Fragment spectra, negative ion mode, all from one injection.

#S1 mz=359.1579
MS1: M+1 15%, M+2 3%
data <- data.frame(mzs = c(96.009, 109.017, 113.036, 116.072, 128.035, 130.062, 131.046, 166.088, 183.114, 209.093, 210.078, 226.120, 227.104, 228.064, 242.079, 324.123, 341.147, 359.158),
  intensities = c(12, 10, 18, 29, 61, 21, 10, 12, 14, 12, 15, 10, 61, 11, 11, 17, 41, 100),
  assignment = c("C4H2NO2-", "C5H3NO2-•", "C4H5N2O2-", "C5H10NO2-", "C5H6NO3-", "C4H8N3O2-", "C4H7N2O3-", "C9H12NO2- (C5H11N3O5 lost)", "C9H15N2O2- (C5H8N2O5 lost)", "C10H13N2O3- (C4H10N2O4 lost)", "C10H12NO4- (C4H11N3O3 lost)", "C10H16N3O3- (C4H7NO4 lost)", "C10H15N2O4- (C4H8N2O3 lost)", "C10H12O6-•", "C11H14O6-•", NA, "C14H21N4O6- (H2O lost)", "C14H23N4O7- precursor"))
Result: Ion formula probably C14H23N4O7-. Eluted at 117 s. Energy setting: 30.
Chance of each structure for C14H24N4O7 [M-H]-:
- Asn-Glu-Val, CC(C)C(NC(=O)C(CCC(=O)O)NC(=O)C(N)CC(N)=O)C(=O)O 0.12
- Asp-Asn-Leu, CC(C)CC(NC(=O)C(CC(N)=O)NC(=O)C(N)CC(=O)O)C(=O)O 0.07
- Asp-Leu-Asn, CC(C)CC(NC(=O)C(N)CC(=O)O)C(=O)NC(CC(N)=O)C(=O)O 0.04
- CCCC(NC(=O)C(CCC(=O)O)NC(=O)C(N)CC(N)=O)C(=O)O (in silico) 0.04
- Asp-Asn-Ile, CCC(C)C(NC(=O)C(CC(N)=O)NC(=O)C(N)CC(=O)O)C(=O)O 0.04
- something else 0.69

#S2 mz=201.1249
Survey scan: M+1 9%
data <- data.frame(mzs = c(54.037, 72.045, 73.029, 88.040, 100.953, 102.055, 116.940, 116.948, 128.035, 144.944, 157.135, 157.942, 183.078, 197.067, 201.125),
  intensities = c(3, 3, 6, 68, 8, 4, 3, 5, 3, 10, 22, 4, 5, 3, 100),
  assignment = c(NA, "C3H6NO- (C6H11NO2 lost)", "C3H5O2- (C6H12N2O lost)", "C3H6NO2- (C6H11NO lost)", NA, "C4H8NO2- (C5H9NO lost)", NA, NA, "C5H6NO3- (C4H11N lost)", NA, "C8H17N2O- (CO2 lost)", NA, NA, NA, "C9H17N2O3- precursor"))
Result: Ion C9H17N2O3-, likely [M-H]- of C9H18N2O3; structure open. Likely class: Carboxylic acids and derivatives. Eluted at 117 s. Energy setting: 30.

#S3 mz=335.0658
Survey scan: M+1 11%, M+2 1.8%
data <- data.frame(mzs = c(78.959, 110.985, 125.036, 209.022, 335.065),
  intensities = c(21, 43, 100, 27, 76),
  assignment = c("O3P-", "CH4O4P-", "C5H5N2O2-", "C6H10O6P- (C5H6N2O2 lost)", "C11H16N2O8P- precursor"))
Result: Composition C11H16N2O8P-; not identified further. Likely class: Pyrimidine nucleotides. Eluted at 123 s. Energy setting: 30.

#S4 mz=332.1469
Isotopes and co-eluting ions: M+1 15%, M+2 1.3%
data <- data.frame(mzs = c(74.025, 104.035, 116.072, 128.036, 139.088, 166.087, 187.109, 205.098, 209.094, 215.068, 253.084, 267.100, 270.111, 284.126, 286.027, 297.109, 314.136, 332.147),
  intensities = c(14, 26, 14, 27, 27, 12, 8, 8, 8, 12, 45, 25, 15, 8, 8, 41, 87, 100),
  assignment = c("C2H4NO2-", "C3H6NO3-", "C5H10NO2-", "C5H6NO3-", "C7H11N2O- (C6H11NO6 lost)", "C9H12NO2- (C4H10N2O5 lost)", "C8H15N2O3- (C5H7NO4 lost)", "C11H13N2O2- (C2H9NO5 lost)", "C10H13N2O3- (C3H9NO4 lost)", "C8H11N2O5- (C5H11NO2 lost)", "C11H13N2O5- (C2H9NO2 lost)", NA, NA, NA, NA, "C13H17N2O6- (H2O + NH3 lost)", "C13H20N3O6- (H2O lost)", "C13H22N3O7- precursor"))
Result: Ion C13H22N3O7-, likely [M-H]- of C13H23N3O7; structure open. Likely class: Polypeptides. Eluted at 129 s. Energy setting: 30.

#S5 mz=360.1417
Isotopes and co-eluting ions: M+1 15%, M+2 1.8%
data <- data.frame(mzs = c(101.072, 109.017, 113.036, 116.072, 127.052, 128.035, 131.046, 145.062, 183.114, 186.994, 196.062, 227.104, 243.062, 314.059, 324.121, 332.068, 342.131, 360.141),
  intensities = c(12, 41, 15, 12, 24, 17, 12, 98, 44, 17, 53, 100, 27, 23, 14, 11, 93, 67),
  assignment = c("C4H9N2O-", "C5H3NO2-•", "C4H5N2O2-", "C5H10NO2-", "C5H7N2O2-", "C5H6NO3-", "C4H7N2O3-", "C5H9N2O3-", "C9H15N2O2- (C5H7NO6 lost)", NA, "C9H10NO4- (C5H12N2O4 lost)", "C10H15N2O4- (C4H7NO4 lost)", "C9H11N2O6- (C5H11NO2 lost)", NA, NA, NA, "C14H20N3O7- (H2O lost)", "C14H22N3O8- precursor"))
Result: Ion C14H22N3O8-, likely [M-H]- of C14H23N3O8; structure open. Eluted at 140 s. Energy setting: 30.
Chance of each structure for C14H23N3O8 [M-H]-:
- Asp-Glu-Val, CC(C)C(NC(=O)C(CCC(=O)O)NC(=O)C(N)CC(=O)O)C(=O)O 0.30
- Glu-Asp-Val, CC(C)C(NC(=O)C(CC(=O)O)NC(=O)C(N)CCC(=O)O)C(=O)O 0.07
- something else 0.63

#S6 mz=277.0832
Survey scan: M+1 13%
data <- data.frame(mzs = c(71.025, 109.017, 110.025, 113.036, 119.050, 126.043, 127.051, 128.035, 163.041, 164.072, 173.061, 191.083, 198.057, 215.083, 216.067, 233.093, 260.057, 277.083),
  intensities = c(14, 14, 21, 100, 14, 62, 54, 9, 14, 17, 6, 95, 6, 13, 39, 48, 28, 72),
  assignment = c("C2H3N2O-", "C5H3NO2-•", "C5H4NO2- (C8H9NO3 lost)", "C4H5N2O2- (C9H8O3 lost)", "C8H7O- (C5H6N2O4 lost)", "C5H6N2O2-•", "C5H7N2O2- (C8H6O3 lost)", "C5H6NO3- (C8H7NO2 lost)", NA, "C9H10NO2- (C4H3NO3 lost)", "C11H9O2- (C2H4N2O3 lost)", "C10H11N2O2- (C3H2O3 lost)", "C12H8NO2- (CH5NO3 lost)", "C12H11N2O2- (CH2O3 lost)", "C12H10NO3- (CH3NO2 lost)", "C12H13N2O3- (CO2 lost)", "C13H10NO5- (NH3 lost)", "C13H13N2O5- precursor"))
Result: Ion formula probably C13H13N2O5-. Likely class: Carboxylic acids and derivatives. Eluted at 141 s. Energy setting: 30.

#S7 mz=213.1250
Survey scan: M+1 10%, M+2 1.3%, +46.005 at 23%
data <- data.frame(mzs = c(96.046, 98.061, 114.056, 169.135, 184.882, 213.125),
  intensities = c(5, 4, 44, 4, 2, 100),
  assignment = c("C5H6NO- (C5H11NO2 lost)", "C5H8NO- (C5H9NO2 lost)", "C5H8NO2- (C5H9NO lost)", "C9H17N2O- (CO2 lost)", NA, "C10H17N2O3- precursor"))
Result: Ion C10H17N2O3-, likely [M-H]- of C10H18N2O3; structure open. Likely class: Carboxylic acids and derivatives. Eluted at 143 s. Energy setting: 30.
Chance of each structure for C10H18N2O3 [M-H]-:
- Valylproline, CC(C)C(N)C(=O)N1CCCC1C(=O)O 0.26
- something else 0.74

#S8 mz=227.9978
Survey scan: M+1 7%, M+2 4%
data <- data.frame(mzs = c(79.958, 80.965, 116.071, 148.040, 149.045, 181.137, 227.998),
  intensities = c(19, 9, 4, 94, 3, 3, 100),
  assignment = c(NA, "HO3S- (C8H5NO2 lost)", NA, "C8H6NO2- (SO3 lost)", NA, NA, "C8H6NO5S- precursor"))
Result: Ion C8H6NO5S-, likely [M-H]- of C8H7NO5S; structure open. Eluted at 150 s. Energy setting: 30.
Chance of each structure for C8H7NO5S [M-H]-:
- (2-oxo-1,3-dihydroindol-5-yl) hydrogen sulfate, O=C1Cc2cc(OS(=O)(=O)O)ccc2N1 0.24
- (5-hydroxy-1H-indol-6-yl) hydrogen sulfate, O=S(=O)(O)Oc1cc2[nH]ccc2cc1O 0.06
- 5,6-dihydroxyindole-1-sulfonic acid, O=S(=O)(O)n1ccc2cc(O)c(O)cc21 0.05
- something else 0.65

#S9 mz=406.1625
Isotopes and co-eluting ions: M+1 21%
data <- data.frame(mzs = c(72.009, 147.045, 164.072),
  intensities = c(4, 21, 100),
  assignment = c("C2H2NO2-", "C9H7O2-", "C9H10NO2-"))
Result: C19H24N3O7- fits the precursor and fragments; [M-H]- of C19H25N3O7. Structure not assigned. Eluted at 154 s. Energy setting: 30.

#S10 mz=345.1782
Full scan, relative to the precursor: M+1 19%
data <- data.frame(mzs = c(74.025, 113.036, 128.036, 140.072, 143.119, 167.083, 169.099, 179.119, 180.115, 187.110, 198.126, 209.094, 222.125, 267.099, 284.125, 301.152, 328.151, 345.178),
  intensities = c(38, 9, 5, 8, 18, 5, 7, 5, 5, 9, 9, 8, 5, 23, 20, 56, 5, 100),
  assignment = c("C2H4NO2-", "C4H5N2O2-", "C5H6NO3-", "C7H10NO2-", "C7H15N2O-", "C8H11N2O2- (C6H14N2O4 lost)", "C8H13N2O2- (C6H12N2O4 lost)", "C10H15N2O- (C4H10N2O5 lost)", "C9H14N3O- (C5H11NO5 lost)", NA, NA, "C10H13N2O3- (C4H12N2O3 lost)", "C11H16N3O2- (C3H9NO4 lost)", "C12H15N2O5- (C2H10N2O lost)", "C12H18N3O5- (C2H7NO lost)", "C12H21N4O5- (C2H4O lost)", "C14H22N3O6- (NH3 lost)", "C14H25N4O6- precursor"))
Result: Ion C14H25N4O6-, likely [M-H]- of C14H26N4O6; structure open. Likely class: Polypeptides. Eluted at 160 s. Energy setting: 30.
Chance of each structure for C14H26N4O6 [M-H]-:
- Asn-Ile-Thr, CCC(C)C(NC(=O)C(N)CC(N)=O)C(=O)NC(C(=O)O)C(C)O 0.07
- Asn-Leu-Thr, CC(C)CC(NC(=O)C(N)CC(N)=O)C(=O)NC(C(=O)O)C(C)O 0.06
- something else 0.87

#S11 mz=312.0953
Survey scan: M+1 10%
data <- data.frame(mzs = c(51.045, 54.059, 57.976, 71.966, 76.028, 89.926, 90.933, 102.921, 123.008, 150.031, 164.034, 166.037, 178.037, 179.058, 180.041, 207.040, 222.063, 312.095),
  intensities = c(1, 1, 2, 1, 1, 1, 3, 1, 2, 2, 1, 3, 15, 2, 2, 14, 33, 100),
  assignment = c(NA, NA, NA, NA, NA, NA, NA, NA, NA, "C6H4N3O2- (C5H10N2O4 lost)", NA, "C5H4N5O2- (C6H10O4 lost)", "C6H4N5O2- (C5H10O4 lost)", "C7H7N4O2- (C4H7NO4 lost)", NA, "C9H7N2O4- (C2H7N3O2 lost)", "C8H8N5O3- (C3H6O3 lost)", "C11H14N5O6- precursor"))
Result: Composition C11H14N5O6-; not identified further. Likely class: Purine nucleosides. Eluted at 161 s. Energy setting: 30.

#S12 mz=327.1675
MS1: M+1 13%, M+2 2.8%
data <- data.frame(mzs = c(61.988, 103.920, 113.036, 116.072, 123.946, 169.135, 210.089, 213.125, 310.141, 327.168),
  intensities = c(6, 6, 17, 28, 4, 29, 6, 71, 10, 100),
  assignment = c(NA, NA, "C4H5N2O2-", "C5H10NO2-", NA, "C9H17N2O- (C5H6N2O4 lost)", "C9H12N3O3- (C5H11NO2 lost)", "C10H17N2O3- (C4H6N2O2 lost)", "C14H20N3O5- (NH3 lost)", "C14H23N4O5- precursor"))
Result: Ion formula probably C14H23N4O5-. Eluted at 162 s. Energy setting: 30.

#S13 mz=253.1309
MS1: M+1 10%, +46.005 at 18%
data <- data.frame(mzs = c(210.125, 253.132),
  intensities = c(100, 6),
  assignment = c("C10H16N3O2- (HNCO lost)", "C11H17N4O3- precursor"))
Result: Ion C11H17N4O3-, likely [M-H]- of C11H18N4O3; structure open. Eluted at 165 s. Energy setting: 30.
Chance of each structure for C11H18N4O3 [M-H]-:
- NC(=O)CN1CCC(NC(=O)C2CCCN2)C1=O 0.07
- NC(=O)NCCCC1NC(=O)C2CCCN2C1=O (in silico) 0.03
- something else 0.90

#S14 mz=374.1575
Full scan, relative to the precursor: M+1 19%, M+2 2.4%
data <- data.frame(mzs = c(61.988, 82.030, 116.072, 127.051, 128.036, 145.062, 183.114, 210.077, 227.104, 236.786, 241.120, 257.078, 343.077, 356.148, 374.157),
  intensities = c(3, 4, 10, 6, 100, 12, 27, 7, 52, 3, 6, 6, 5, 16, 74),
  assignment = c(NA, "C4H4NO-", "C5H10NO2-", "C5H7N2O2-", "C5H6NO3-", "C5H9N2O3-", "C9H15N2O2- (C6H9NO6 lost)", "C10H12NO4- (C5H12N2O4 lost)", "C10H15N2O4- (C5H9NO4 lost)", NA, "C11H17N2O4- (C4H7NO4 lost)", "C10H13N2O6- (C5H11NO2 lost)", NA, NA, "C15H24N3O8- precursor"))
Result: Ion C15H24N3O8-, likely [M-H]- of C15H25N3O8; structure open. Likely class: Carboxylic acids and derivatives. Eluted at 166 s. Energy setting: 30.

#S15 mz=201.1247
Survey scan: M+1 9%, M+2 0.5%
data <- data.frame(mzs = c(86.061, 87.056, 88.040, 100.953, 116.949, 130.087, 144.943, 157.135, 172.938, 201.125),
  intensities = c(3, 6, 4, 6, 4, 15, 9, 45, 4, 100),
  assignment = c("C4H8NO- (C5H9NO2 lost)", "C3H7N2O- (C6H10O2 lost)", "C3H6NO2- (C6H11NO lost)", NA, NA, "C6H12NO2- (C3H5NO lost)", NA, "C8H17N2O- (CO2 lost)", NA, "C9H17N2O3- precursor"))
Result: Ion C9H17N2O3-, likely [M-H]- of C9H18N2O3; structure open. Likely class: Carboxylic acids and derivatives. Eluted at 180 s. Energy setting: 30.
Chance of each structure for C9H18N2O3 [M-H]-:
- Ala-Ile, CCC(C)C(NC(=O)C(C)N)C(=O)O 0.16
- Ala-Leu, CC(C)CC(NC(=O)C(C)N)C(=O)O 0.13
- something else 0.71

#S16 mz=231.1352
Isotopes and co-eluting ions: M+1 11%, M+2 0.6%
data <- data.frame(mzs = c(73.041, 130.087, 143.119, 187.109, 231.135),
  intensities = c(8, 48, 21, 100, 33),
  assignment = c("C2H5N2O- (C8H14O3 lost)", "C6H12NO2- (C4H7NO2 lost)", "C7H15N2O- (C3H4O3 lost)", "C8H15N2O3- (C2H4O lost)", "C10H19N2O4- precursor"))
Result: Ion C10H19N2O4-, likely [M-H]- of C10H20N2O4; structure open. Likely class: Carboxylic acids and derivatives. Eluted at 183 s. Energy setting: 30.
Chance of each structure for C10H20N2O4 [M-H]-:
- Threonylleucine, CC(C)CC(NC(=O)C(N)C(C)O)C(=O)O 0.30
- Thr-Ile, CCC(C)C(NC(=O)C(N)C(C)O)C(=O)O 0.20
- something else 0.50

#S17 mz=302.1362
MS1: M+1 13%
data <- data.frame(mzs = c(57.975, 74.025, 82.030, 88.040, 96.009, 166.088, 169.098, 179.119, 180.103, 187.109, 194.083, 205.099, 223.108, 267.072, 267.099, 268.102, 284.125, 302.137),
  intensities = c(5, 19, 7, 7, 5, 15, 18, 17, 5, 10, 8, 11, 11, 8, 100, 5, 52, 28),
  assignment = c(NA, "C2H4NO2-", "C4H4NO-", "C3H6NO2-", "C4H2NO2-", "C9H12NO2- (C3H8N2O4 lost)", "C8H13N2O2- (C4H7NO4 lost)", "C10H15N2O- (C2H5NO5 lost)", "C10H14NO2- (C2H6N2O4 lost)", "C8H15N2O3- (C4H5NO3 lost)", "C10H12NO3- (C2H8N2O3 lost)", "C11H13N2O2- (CH7NO4 lost)", "C11H15N2O3- (CH5NO3 lost)", NA, "C12H15N2O5- (H2O + NH3 lost)", NA, "C12H18N3O5- (H2O lost)", "C12H20N3O6- precursor"))
Result: Ion C12H20N3O6-, likely [M-H]- of C12H21N3O6; structure open. Eluted at 186 s. Energy setting: 30.
Chance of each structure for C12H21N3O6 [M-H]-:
- Asp-Leu-Gly, CC(C)CC(NC(=O)C(N)CC(=O)O)C(=O)NCC(=O)O 0.16
- Asp-Ile-Gly, CCC(C)C(NC(=O)C(N)CC(=O)O)C(=O)NCC(=O)O 0.07
- something else 0.77

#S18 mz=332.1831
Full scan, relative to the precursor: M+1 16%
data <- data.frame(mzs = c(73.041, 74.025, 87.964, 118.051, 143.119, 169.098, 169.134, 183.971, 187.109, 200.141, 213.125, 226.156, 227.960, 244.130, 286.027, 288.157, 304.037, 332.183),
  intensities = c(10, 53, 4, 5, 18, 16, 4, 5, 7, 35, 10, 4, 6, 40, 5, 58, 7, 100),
  assignment = c("C2H5N2O-", "C2H4NO2-", NA, "C4H8NO3-", "C7H15N2O- (C7H11NO5 lost)", "C8H13N2O2- (C6H13NO4 lost)", "C9H17N2O- (C5H9NO5 lost)", NA, "C8H15N2O3- (C6H11NO3 lost)", "C9H18N3O2- (C5H8O4 lost)", "C10H17N2O3- (C4H9NO3 lost)", "C11H20N3O2- (C3H6O4 lost)", NA, "C10H18N3O4- (C4H8O2 lost)", NA, "C12H22N3O5- (C2H4O lost)", NA, "C14H26N3O6- precursor"))
Result: Ion C14H26N3O6-, likely [M-H]- of C14H27N3O6; structure open. Likely class: Polypeptides. Eluted at 189 s. Energy setting: 30.

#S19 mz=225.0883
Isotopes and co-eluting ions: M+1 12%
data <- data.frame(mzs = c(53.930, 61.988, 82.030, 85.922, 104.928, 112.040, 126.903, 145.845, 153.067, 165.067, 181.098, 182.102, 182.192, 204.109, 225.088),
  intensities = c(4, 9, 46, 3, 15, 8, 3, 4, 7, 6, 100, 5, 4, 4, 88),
  assignment = c(NA, NA, "C4H4NO- (C6H9NO3 lost)", NA, NA, "C5H6NO2- (C5H7NO2 lost)", NA, NA, "C7H9N2O2- (C3H4O2 lost)", "C8H9N2O2- (C2H4O2 lost)", "C9H13N2O2- (CO2 lost)", NA, NA, NA, "C10H13N2O4- precursor"))
Result: Ion C10H13N2O4-, likely [M-H]- of C10H14N2O4; structure open. Likely class: Carboxylic acids and derivatives. Eluted at 190 s. Energy setting: 30.
Chance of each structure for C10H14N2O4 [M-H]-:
- Cyclo(Pro-Glu), O=C(O)CCC1NC(=O)C2CCCN2C1=O 0.48
- O=C(O)C1CCC(=O)N1C(=O)C1CCCN1 0.09
- PyroGlu-Pro, O=C1CCC(C(=O)N2CCCC2C(=O)O)N1 0.07
- 3-(1-cyclobutyl-2,5-dioxoimidazolidin-4-yl)propanoic acid, O=C(O)CCC1NC(=O)N(C2CCC2)C1=O 0.04
- something else 0.32

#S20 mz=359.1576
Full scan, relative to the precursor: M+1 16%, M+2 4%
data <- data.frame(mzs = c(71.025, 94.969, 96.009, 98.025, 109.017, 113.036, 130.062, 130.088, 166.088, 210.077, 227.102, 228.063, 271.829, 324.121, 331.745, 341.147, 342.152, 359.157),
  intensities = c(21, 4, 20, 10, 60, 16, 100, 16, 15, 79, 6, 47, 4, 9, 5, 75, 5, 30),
  assignment = c("C2H3N2O-", NA, "C4H2NO2-", "C4H4NO2-", "C5H3NO2-•", "C4H5N2O2-", "C4H8N3O2-", "C6H12NO2-", "C9H12NO2- (C5H11N3O5 lost)", "C10H12NO4- (C4H11N3O3 lost)", NA, "C8H10N3O5- (C6H13NO2 lost)", NA, "C14H18N3O6- (H2O + NH3 lost)", NA, "C14H21N4O6- (H2O lost)", NA, "C14H23N4O7- precursor"))
Result: Ion C14H23N4O7-, likely [M-H]- of C14H24N4O7; structure open. Likely class: Polypeptides. Eluted at 212 s. Energy setting: 30.
Chance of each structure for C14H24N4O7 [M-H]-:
- Asn-Asp-Ile, CCC(C)C(NC(=O)C(CC(=O)O)NC(=O)C(N)CC(N)=O)C(=O)O 0.07
- Asn-Asp-Leu, CC(C)CC(NC(=O)C(CC(=O)O)NC(=O)C(N)CC(N)=O)C(=O)O 0.04
- something else 0.89

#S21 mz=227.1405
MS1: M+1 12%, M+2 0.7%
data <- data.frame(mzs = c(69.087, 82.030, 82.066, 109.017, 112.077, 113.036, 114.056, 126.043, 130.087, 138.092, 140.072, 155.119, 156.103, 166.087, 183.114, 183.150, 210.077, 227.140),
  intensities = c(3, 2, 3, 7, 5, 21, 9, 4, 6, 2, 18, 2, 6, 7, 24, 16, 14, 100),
  assignment = c(NA, "C4H4NO- (C7H15NO2 lost)", "C5H8N- (C6H11NO3 lost)", "C5H3NO2-•", "C6H10NO- (C5H9NO2 lost)", "C4H5N2O2- (C7H14O lost)", "C5H8NO2- (C6H11NO lost)", "C5H6N2O2-•", "C6H12NO2- (C5H7NO lost)", "C8H12NO- (C3H7NO2 lost)", "C7H10NO2- (C4H9NO lost)", "C8H15N2O- (C3H4O2 lost)", "C8H14NO2- (C3H5NO lost)", "C9H12NO2- (C2H7NO lost)", "C9H15N2O2- (C2H4O lost)", "C10H19N2O- (CO2 lost)", NA, "C11H19N2O3- precursor"))
Result: Ion C11H19N2O3-, likely [M-H]- of C11H20N2O3; structure open. Likely class: Carboxylic acids and derivatives. Eluted at 218 s. Energy setting: 30.
Chance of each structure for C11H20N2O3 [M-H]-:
- Leucylproline, CC(C)CC(N)C(=O)N1CCCC1C(=O)O 0.23
- H-Ile-Pro-OH, CCC(C)C(N)C(=O)N1CCCC1C(=O)O 0.08
- something else 0.69

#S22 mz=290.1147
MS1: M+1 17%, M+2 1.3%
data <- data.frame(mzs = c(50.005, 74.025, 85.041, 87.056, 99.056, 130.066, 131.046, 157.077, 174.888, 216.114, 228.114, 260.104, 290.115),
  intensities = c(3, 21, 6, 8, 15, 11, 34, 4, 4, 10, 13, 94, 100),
  assignment = c(NA, "C2H4NO2-", "C3H5N2O-", "C3H7N2O-", "C4H7N2O- (C10H9NO3 lost)", "C9H8N- (C5H8N2O4 lost)", "C4H7N2O3- (C10H9NO lost)", "C10H9N2- (C4H7NO4 lost)", NA, "C12H14N3O- (C2H2O3 lost)", "C13H14N3O- (CH2O3 lost)", "C13H14N3O3- (CH2O lost)", "C14H16N3O4- precursor"))
Result: Ion C14H16N3O4-, likely [M-H]- of C14H17N3O4; structure open. Eluted at 224 s. Energy setting: 30.
Chance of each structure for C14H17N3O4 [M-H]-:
- Trp-Ser, NC(Cc1c[nH]c2ccccc12)C(=O)NC(CO)C(=O)O 0.35
- NC(CO)C(=O)NC(Cc1c[nH]c2ccccc12)C(=O)O 0.15
- something else 0.50

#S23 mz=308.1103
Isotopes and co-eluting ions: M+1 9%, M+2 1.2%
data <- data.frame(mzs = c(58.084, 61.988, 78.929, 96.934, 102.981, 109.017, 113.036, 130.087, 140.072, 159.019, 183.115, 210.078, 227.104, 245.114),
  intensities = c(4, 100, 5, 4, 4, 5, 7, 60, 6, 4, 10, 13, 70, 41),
  assignment = c(NA, NA, NA, NA, NA, NA, "C4H5N2O2- (C6H13NO6 lost)", "C6H12NO2- (C4H6N2O6 lost)", "C7H10NO2- (C3H8N2O6 lost)", NA, "C9H15N2O2- (CH3NO6 lost)", NA, NA, NA))
Result: Precursor ion composition C10H18N3O8-; no structure assigned. Eluted at 228 s. Energy setting: 30.

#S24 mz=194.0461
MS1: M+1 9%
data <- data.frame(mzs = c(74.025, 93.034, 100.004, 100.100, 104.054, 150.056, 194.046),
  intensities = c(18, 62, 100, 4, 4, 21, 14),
  assignment = c("C2H4NO2- (C7H4O2 lost)", "C6H5O- (C3H3NO3 lost)", "C3H2NO3- (C6H6O lost)", NA, NA, "C8H8NO2- (CO2 lost)", "C9H8NO4- precursor"))
Result: Composition C9H8NO4-; not identified further. Likely class: Carboxylic acids and derivatives. Eluted at 233 s. Energy setting: 30.

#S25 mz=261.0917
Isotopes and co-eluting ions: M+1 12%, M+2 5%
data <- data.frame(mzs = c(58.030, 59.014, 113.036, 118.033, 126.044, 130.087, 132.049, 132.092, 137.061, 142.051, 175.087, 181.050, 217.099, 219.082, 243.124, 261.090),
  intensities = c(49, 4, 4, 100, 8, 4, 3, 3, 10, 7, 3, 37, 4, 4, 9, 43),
  assignment = c("C2H4NO-", "C2H3O2-", NA, "C4H8NOS- (C6H9NO3 lost)", NA, "C6H12NO2- (C4H5NO2S lost)", NA, NA, "C8H9O2- (C2H8N2O2S lost)", "C6H8NO3- (C4H9NOS lost)", NA, "C9H9O4- (CH8N2S lost)", NA, NA, NA, "C10H17N2O4S- precursor"))
Result: Ion C10H17N2O4S-, likely [M-H]- of C10H18N2O4S; structure open. Likely class: Carboxylic acids and derivatives. Eluted at 235 s. Energy setting: 30.
Chance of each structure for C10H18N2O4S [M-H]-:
- CCNC(=O)CSCCC(NC(C)=O)C(=O)O 0.11
- CC(=O)NC(CCSCC(=O)N(C)C)C(=O)O 0.05
- N-acetyl-methionyl-alanine, CSCCC(NC(C)=O)C(=O)NC(C)C(=O)O 0.04
- something else 0.80

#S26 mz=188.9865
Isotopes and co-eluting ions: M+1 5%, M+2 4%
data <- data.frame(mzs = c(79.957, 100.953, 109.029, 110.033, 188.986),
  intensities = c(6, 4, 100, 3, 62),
  assignment = c(NA, NA, "C6H5O2- (SO3 lost)", NA, "C6H5O5S- precursor"))
Result: Ion C6H5O5S-, likely [M-H]- of C6H6O5S; structure open. Eluted at 240 s. Energy setting: 30.
Chance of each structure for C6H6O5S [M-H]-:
- Pyrocatechol sulfate, O=S(=O)(O)Oc1ccccc1O 0.14
- resorcinol sulfate, O=S(=O)(O)Oc1cccc(O)c1 0.08
- Quinol sulfate, O=S(=O)(O)Oc1ccc(O)cc1 0.04
- something else 0.74

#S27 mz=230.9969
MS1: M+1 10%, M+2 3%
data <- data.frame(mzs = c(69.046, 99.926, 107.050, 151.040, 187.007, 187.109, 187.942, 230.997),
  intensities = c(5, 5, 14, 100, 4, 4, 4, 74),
  assignment = c(NA, NA, "C7H7O- (CO5S lost)", "C8H7O3- (SO3 lost)", "C7H7O4S- (CO2 lost)", NA, NA, "C8H7O6S- precursor"))
Result: Ion C8H7O6S-, likely [M-H]- of C8H8O6S; structure open. Eluted at 249 s. Energy setting: 30.
Chance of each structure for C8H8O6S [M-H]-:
- 2-[4-(sulfooxy)phenyl]acetic acid, O=C(O)Cc1ccc(OS(=O)(=O)O)cc1 0.30
- 3-Hydroxyphenylaceitic acid sulfate, O=C(O)Cc1cccc(OS(=O)(=O)O)c1 0.04
- something else 0.66

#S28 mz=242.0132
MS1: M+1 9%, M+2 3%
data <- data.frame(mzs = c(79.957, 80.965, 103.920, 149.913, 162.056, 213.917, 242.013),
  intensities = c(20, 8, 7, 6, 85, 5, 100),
  assignment = c(NA, "HO3S- (C9H7NO2 lost)", NA, NA, "C9H8NO2- (SO3 lost)", NA, "C9H8NO5S- precursor"))
Result: Ion C9H8NO5S-, likely [M-H]- of C9H9NO5S; structure open. Likely class: Organic sulfuric acids and derivatives. Eluted at 251 s. Energy setting: 30.

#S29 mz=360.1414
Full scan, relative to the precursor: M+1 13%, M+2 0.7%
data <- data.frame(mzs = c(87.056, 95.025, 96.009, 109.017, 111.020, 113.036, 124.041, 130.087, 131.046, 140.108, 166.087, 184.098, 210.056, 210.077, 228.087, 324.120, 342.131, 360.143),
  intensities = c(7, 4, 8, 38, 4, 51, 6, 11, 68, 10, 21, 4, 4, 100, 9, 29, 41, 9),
  assignment = c("C3H7N2O-", "C4H3N2O-", "C4H2NO2-", "C5H3NO2-•", NA, "C4H5N2O2-", "C6H6NO2-", "C6H12NO2-", "C4H7N2O3-", "C8H14NO-", "C9H12NO2- (C5H10N2O6 lost)", "C9H14NO3- (C5H8N2O5 lost)", "C13H8NO2- (CH14N2O6 lost)", "C10H12NO4- (C4H10N2O4 lost)", "C10H14NO5- (C4H8N2O3 lost)", "C14H18N3O6- (2 H2O lost)", "C14H20N3O7- (H2O lost)", "C14H22N3O8- precursor"))
Result: Ion C14H22N3O8-, likely [M-H]- of C14H23N3O8; structure open. Likely class: Polypeptides. Eluted at 252 s. Energy setting: 30.
Chance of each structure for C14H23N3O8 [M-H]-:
- Asp-Asp-Leu, CC(C)CC(NC(=O)C(CC(=O)O)NC(=O)C(N)CC(=O)O)C(=O)O 0.13
- Asp-Asp-Ile, CCC(C)C(NC(=O)C(CC(=O)O)NC(=O)C(N)CC(=O)O)C(=O)O 0.13
- something else 0.74

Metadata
Mass spectrometer: Thermo Scientific Q Exactive Plus
Repository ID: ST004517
